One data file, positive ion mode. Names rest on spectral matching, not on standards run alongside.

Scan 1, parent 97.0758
97.077 (100, C5H9N2+ (precursor)), 56.050 (98, C3H6N+ (loss of C2H3N)), 82.052 (61), 80.049 (60, C5H6N+ (loss of NH3)), 70.065 (31, C4H8N+ (loss of HCN)), 81.044 (19, C4H5N2+ (loss of CH4)), 55.056 (17, C4H7+ (loss of CH2N2)), 54.033 (16, C3H4N+ (loss of C2H5N)), 68.050 (16, C4H6N+ (loss of CH3N)), 79.053 (14), 42.034 (6, C2H4N+ (loss of C3H5N))
Assignment: Composition C5H9N2+; not identified further. Estimated probability 1.00. RT = 2024 s

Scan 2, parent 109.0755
68.050 (100, C4H6N+ (loss of C2H3N)), 67.043 (73), 109.076 (55, C6H9N2+ (precursor)), 41.039 (38, C3H5+ (loss of C3H4N2)), 81.046 (35, C4H5N2+ (loss of C2H4)), 55.054 (31, C4H7+ (loss of C2H2N2)), 82.067 (28, C5H8N+ (loss of HCN)), 92.048 (17, C6H6N+ (loss of NH3)), 77.041 (13), 82.054 (11), 94.055 (10), 81.066 (9), 40.970 (8), 65.040 (5, C5H5+ (loss of CH4N2)), 55.042 (4), 93.058 (3), 82.094 (2), 41.066 (2)
Assignment: Composition C6H9N2+; not identified further. Estimated probability 1.00. RT = 2013 s

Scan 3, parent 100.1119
55.054 (100, C4H7+ (loss of C2H7N)), 44.050 (85, C2H6N+ (loss of C4H8)), 56.050 (18, C3H6N+ (loss of C3H8)), 72.079 (16), 55.084 (4), 100.114 (4, C6H14N+ (precursor))
Assignment: Ion C6H14N+, likely [M+H]+ of C6H13N; structure open. Estimated probability 0.97. RT = 6694 s.
Structure candidates for C6H13N [M+H]+, most likely first: CC1CCCCN1, p=0.06; Hexamethyleneimine, C1CCCNCC1, p=0.04; 4-Methylpiperidine, CC1CCNCC1, p=0.03; not listed, p=0.87

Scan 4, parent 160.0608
56.051 (100, C3H6N+), 86.061 (83, C4H8NO+ (loss of C2H2O3)), 74.061 (45, C3H8NO+ (loss of C3H2O3)), 42.035 (44, C2H4N+), 60.046 (43, C2H6NO+), 45.035 (20, C2H5O+), 114.056 (19, C5H8NO2+ (loss of CH2O2)), 88.041 (19, C3H6NO2+ (loss of C3H4O2)), 132.067 (14, C5H10NO3+ (loss of CO)), 58.030 (13, C2H4NO+), 102.055 (9, C4H8NO2+ (loss of C2H2O2)), 101.049 (6), 44.051 (5, C2H6N+), 70.066 (4, C4H8N+ (loss of C2H2O4)), 58.067 (3), 55.043 (3), 59.014 (2)
Assignment: Composition C6H10NO4+; not identified further. Likely class: Carboxylic acids and derivatives. Estimated probability 0.99. RT = 3888 s

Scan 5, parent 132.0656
56.051 (100, C3H6N+ (loss of C2H4O3)), 45.035 (89, C2H5O+ (loss of C3H5NO2)), 74.061 (81, C3H8NO+ (loss of C2H2O2)), 42.035 (44, C2H4N+ (loss of C3H6O3)), 60.046 (29, C2H6NO+ (loss of C3H4O2)), 88.040 (9, C3H6NO2+ (loss of C2H4O)), 58.067 (5, C3H8N+ (loss of C2H2O3)), 86.062 (4), 102.055 (3), 43.037 (3), 57.071 (3), 70.066 (3), 45.064 (2)
Assignment: Ion C5H10NO3+, likely [M+H]+ of C5H9NO3; structure open. Estimated probability 0.91. RT = 3889 s

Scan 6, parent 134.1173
86.097 (100, C5H12N+ (loss of CH4O2)), 64.928 (18), 72.079 (18, C4H10N+ (loss of C2H6O2)), 44.050 (8, C2H6N+ (loss of C4H10O2))
Assignment: Ion C6H16NO2+, likely [M+H]+ of C6H15NO2; structure open. Estimated probability 0.91. RT = 2071 s

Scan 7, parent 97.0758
55.029 (100, C2H3N2+ (loss of C3H6)), 70.065 (40, C4H8N+ (loss of HCN)), 82.051 (32), 41.037 (25, C3H5+ (loss of C2H4N2)), 82.070 (5), 82.087 (3), 55.067 (3)
Assignment: Ion C5H9N2+, likely [M+H]+ of C5H8N2; structure open. Likely class: Organonitrogen compounds. Estimated probability 0.96. RT = 2813 s.
Structure candidates for C5H8N2 [M+H]+, most likely first: Pyrrolidine-1-carbonitrile, N#CN1CCCC1, p=0.35; 2-methylpropanimidoyl cyanide, CC(C)C(=N)C#N, p=0.09; not listed, p=0.56

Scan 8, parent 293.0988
132.067 (100, C5H10NO3+), 160.062 (85, C6H10NO4+), 114.056 (16, C5H8NO2+), 88.041 (12, C3H6NO2+), 86.061 (8, C4H8NO+), 74.061 (6, C3H8NO+), 102.056 (4, C4H8NO2+), 60.046 (4, C2H6NO+), 56.051 (2, C3H6N+)
Assignment: Putatively EDTA (C10H16N2O8, [M+H]+): O=C(O)CN(CCN(CC(=O)O)CC(=O)O)CC(=O)O. Belongs to Carboxylic acids and derivatives. RT = 3888 s

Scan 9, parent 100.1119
44.050 (100, C2H6N+ (loss of C4H8)), 72.081 (95, C4H10N+ (loss of C2H4)), 70.028 (70), 43.018 (43), 59.059 (38), 55.055 (34, C4H7+ (loss of C2H7N)), 44.071 (6), 70.059 (4), 55.077 (3)
Assignment: Ion C6H14N+, likely [M+H]+ of C6H13N; structure open. Estimated probability 0.93. RT = 6377 s.
Structure candidates, most likely first: 2-ethyl-2,3-dimethylaziridine, CCC1(C)NC1C as [M+H]+, p=0.16; 1-ethyl-2,3-dimethylaziridine, CCN1C(C)C1C as [M+H]+, p=0.06; N-ethylpyrrolidine, CCN1CCCC1 as [M+H]+, p=0.04; ethenyl-ethyl-dimethylazanium, C=C[N+](C)(C)CC as [M]+, p=0.03; not listed, p=0.71

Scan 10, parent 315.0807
315.081 (100, C10H16N2NaO8+ (precursor)), 182.042 (20, C6H9NNaO4+), 257.074 (14, C8H14N2NaO6+ (loss of C2H2O2)), 137.106 (2), 154.010 (2, C4H5NNaO4+), 124.037 (1), 239.065 (1), 253.075 (1), 138.052 (1, C5H9NNaO2+), 90.054 (1), 72.079 (1), 207.072 (1), 271.087 (1), 160.059 (1), 136.039 (1), 225.086 (1), 227.089 (1)
Assignment: EDTA, C10H16N2O8, [M+Na]+, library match (level 2). SMILES O=C(O)CN(CCN(CC(=O)O)CC(=O)O)CC(=O)O. (Carboxylic acids and derivatives). RT = 3890 s

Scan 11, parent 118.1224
58.066 (100, C3H8N+ (loss of C3H8O)), 44.050 (97, C2H6N+ (loss of C4H10O)), 72.081 (76, C4H10N+ (loss of C2H6O)), 45.035 (55, C2H5O+ (loss of C4H11N)), 59.073 (43), 100.112 (43, C6H14N+ (loss of H2O)), 74.096 (27, C4H12N+ (loss of C2H4O)), 60.080 (15), 86.096 (13), 53.938 (11), 118.122 (11, C6H16NO+ (precursor)), 102.103 (6), 74.059 (4)
Assignment: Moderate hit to N,N-Diethylethanolamine, CCN(CC)CCO; C6H15NO as [M+H]+. The formula is firmer than the structure. Belongs to Organonitrogen compounds. RT = 6377 s

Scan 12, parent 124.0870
56.050 (100, C3H6N+ (loss of C3H4N2)), 83.061 (76, C4H7N2+ (loss of C2H3N)), 124.087 (30, C6H10N3+ (precursor)), 96.069 (29), 97.076 (21, C5H9N2+ (loss of HCN)), 82.054 (13), 81.045 (11, C4H5N2+ (loss of C2H5N)), 66.034 (11, C4H4N+ (loss of C2H6N2)), 42.035 (9, C2H4N+ (loss of C4H6N2)), 109.064 (9), 80.050 (7, C5H6N+ (loss of CH4N2)), 107.061 (6, C6H7N2+ (loss of NH3)), 95.062 (6, C5H7N2+ (loss of CH3N)), 69.046 (5, C3H5N2+ (loss of C3H5N)), 68.050 (3), 93.045 (2)
Assignment: Composition C6H10N3+; not identified further. Estimated probability 1.00. RT = 2013 s

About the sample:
Organism or sample type: Homo sapiens
MS platform: 6545 Q-TOF LC/MS
Study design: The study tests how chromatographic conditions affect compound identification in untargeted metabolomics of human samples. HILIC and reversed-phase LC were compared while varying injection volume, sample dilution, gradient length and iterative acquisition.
Dose: 10 uL injection
Gradient duration: 120 min
Dataset: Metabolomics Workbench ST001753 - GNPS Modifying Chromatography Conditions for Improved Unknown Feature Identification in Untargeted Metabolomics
Tags: GNPS
Repository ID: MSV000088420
